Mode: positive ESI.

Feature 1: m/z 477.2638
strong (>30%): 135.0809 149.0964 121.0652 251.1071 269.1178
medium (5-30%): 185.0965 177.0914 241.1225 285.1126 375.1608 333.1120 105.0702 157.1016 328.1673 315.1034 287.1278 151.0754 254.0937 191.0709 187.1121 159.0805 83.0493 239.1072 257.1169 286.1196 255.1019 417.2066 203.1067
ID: Fragments: 149.0964 C10H13O+, 135.0809 C9H11O+. Level 4: C30H37O5+. tR 6.6 min.

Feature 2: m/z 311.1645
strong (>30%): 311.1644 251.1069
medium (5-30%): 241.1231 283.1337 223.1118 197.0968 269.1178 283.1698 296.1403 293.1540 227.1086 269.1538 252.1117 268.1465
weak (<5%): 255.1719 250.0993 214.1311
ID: Fragments: 283.1337 C18H19O3+, 269.1178 C17H17O3+, 251.1069 C17H15O2+, 241.1231 C16H17O2+, 223.1118 C16H15O+, 197.0968 C14H13O+. The ion is C20H23O3+. Confidence 1.00. tR 6.7 min.

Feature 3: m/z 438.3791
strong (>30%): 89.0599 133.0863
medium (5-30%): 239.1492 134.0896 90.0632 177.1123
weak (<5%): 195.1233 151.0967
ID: Fragment formulas: 239.1492 C10H23O6+, 195.1233 C8H19O5+. Ion C23H52NO6+, likely [M+NH4]+ of C23H48O6; structure open. Likely class: Organooxygen compounds. Confidence 0.90. tR 6.8 min.
Chance of each structure for C23H48O6 [M+NH4]+: 2-[2-[2-[2-(2-tridecoxyethoxy)ethoxy]ethoxy]ethoxy]ethanol, CCCCCCCCCCCCCOCCOCCOCCOCCOCCO 0.13; CCCCCCCCCCCC(C)OCCOCCOCCOCCOCCO (in silico) 0.08; CCCCCCCC(CCCCC)OCCOCCOCCOCCOCCO 0.03; not listed 0.76

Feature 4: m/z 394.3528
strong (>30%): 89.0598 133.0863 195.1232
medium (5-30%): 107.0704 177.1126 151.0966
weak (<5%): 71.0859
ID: Main product ions: 195.1232 C8H19O5+, 107.0704 C4H11O3+. Ion C21H48NO5+, likely [M+NH4]+ of C21H44O5; structure open. Likely class: Organooxygen compounds. Confidence 0.98. tR 6.7 min.
Chance of each structure for C21H44O5 [M+NH4]+: 2-[2-[2-(2-tridecoxyethoxy)ethoxy]ethoxy]ethanol, CCCCCCCCCCCCCOCCOCCOCCOCCO 0.13; 2-[2-[2-(2-tridecan-7-yloxyethoxy)ethoxy]ethoxy]ethanol, CCCCCCC(CCCCCC)OCCOCCOCCOCCO 0.06; CCCCCCCCCCCC(C)OCCOCCOCCOCCO (in silico) 0.04; not listed 0.77

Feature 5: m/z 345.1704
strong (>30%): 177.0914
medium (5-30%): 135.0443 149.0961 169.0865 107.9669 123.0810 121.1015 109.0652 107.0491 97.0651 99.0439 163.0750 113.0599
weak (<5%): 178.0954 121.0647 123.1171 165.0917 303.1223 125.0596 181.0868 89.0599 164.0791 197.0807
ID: Assigned ions: 177.0914 C11H13O2+, 169.0865 C9H13O3+, 149.0961 C10H13O+, 135.0443 C8H7O2+. Ion C20H25O5+, likely [M+H]+ of C20H24O5; structure open. Confidence 0.97. tR 6.3 min.

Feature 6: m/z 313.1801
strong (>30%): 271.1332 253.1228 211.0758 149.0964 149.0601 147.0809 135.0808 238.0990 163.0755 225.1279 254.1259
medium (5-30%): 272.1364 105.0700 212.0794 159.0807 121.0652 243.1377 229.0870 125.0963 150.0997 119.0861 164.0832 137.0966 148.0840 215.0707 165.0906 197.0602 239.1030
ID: Peaks explained: 271.1332 C17H19O3+, 253.1228 C17H17O2+. Ion C20H25O3+, likely [M+H]+ of C20H24O3; structure open. Confidence 0.93. tR 6.6 min.

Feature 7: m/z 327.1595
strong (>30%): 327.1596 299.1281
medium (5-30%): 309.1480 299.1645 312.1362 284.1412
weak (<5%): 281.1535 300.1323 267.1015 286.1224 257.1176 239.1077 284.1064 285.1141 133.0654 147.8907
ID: Peaks explained: 299.1645 C19H23O3+, 299.1281 C18H19O4+. Ion C20H23O4+, likely [M+H]+ of C20H22O4; structure open. Confidence 0.91. tR 6.7 min.
Chance of each structure for C20H22O4 [M+H]+: Uncinatone, CC1=C(C)C2=CC(=O)c3c(O)c4c(c(O)c3C2(C)CC1)OC(C)C4 0.11; not listed 0.89

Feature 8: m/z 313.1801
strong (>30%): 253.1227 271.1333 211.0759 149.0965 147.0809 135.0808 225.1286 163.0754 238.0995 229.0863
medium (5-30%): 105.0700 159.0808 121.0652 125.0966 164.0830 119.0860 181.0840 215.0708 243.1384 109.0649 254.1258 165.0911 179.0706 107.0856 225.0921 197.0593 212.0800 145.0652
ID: Fragments: 271.1333 C17H19O3+, 253.1227 C17H17O2+, 211.0759 C14H11O2+, 149.0965 C10H13O+, 147.0809 C10H11O+, 135.0808 C9H11O+. The ion is C20H25O3+. Confidence 0.98. tR 6.6 min.

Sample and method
Organism: Homo sapiens
Acquired on: Q Exactive
Material: tooth crown (enamel and dentin)
Method: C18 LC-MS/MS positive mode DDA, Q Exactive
Treatment: peroxymonosulfate bleaching
Project: phase 3 300 human teeth samples
